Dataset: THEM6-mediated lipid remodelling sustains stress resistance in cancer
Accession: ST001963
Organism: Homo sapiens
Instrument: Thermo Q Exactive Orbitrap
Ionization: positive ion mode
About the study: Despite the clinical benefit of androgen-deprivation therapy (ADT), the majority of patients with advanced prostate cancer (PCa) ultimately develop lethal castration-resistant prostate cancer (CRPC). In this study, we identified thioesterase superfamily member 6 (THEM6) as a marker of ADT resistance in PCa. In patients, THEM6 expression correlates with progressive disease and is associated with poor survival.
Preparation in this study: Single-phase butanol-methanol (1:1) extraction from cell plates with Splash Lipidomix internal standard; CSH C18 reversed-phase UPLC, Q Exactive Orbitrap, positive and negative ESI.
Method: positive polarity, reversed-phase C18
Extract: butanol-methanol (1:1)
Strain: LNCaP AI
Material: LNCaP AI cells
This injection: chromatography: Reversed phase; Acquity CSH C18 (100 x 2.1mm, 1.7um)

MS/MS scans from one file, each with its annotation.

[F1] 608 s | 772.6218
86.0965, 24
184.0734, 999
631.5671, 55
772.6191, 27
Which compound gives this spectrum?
Lipid PC O-36:2 (C44H86NO7P, [M+H]+); chains and positions are not fixed. Estimated probability 0.99.
Peak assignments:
  184.0734 C5H15NO4P+
  631.5671 C41H75O4+ (loss of C3H12NO3P)
  772.6191 C44H87NO7P+ precursor

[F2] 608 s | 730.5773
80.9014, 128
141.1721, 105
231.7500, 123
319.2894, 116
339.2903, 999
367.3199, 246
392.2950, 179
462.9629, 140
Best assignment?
Composition C41H81NO7P+; not identified further. Likely class: Glycerophospholipids. Estimated probability 0.99.
Peak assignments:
  339.2903 C21H39O3+
  367.3199 C23H43O3+
  392.2950 C27H38NO+

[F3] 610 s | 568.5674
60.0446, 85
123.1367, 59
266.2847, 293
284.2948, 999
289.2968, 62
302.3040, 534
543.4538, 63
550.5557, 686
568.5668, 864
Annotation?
Lipid Cer 36:0;O2 (C36H73NO3, [M+H]+); chains and positions are not fixed. Estimated probability 0.92.
Peak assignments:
  60.0446 C2H6NO+
  266.2847 C18H36N+
  284.2948 C18H38NO+
  550.5557 C36H72NO2+ (loss of H2O)
  568.5668 C36H74NO3+ precursor

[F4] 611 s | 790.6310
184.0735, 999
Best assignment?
phosphatidylcholine; PC 36:0; C44H88NO8P; [M+H]+. Sum composition; the individual chains are not resolved.
Peak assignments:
  184.0735 C5H15NO4P+

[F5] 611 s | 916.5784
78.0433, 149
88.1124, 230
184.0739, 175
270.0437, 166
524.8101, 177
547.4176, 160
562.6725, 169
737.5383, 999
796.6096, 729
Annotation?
No annotation.
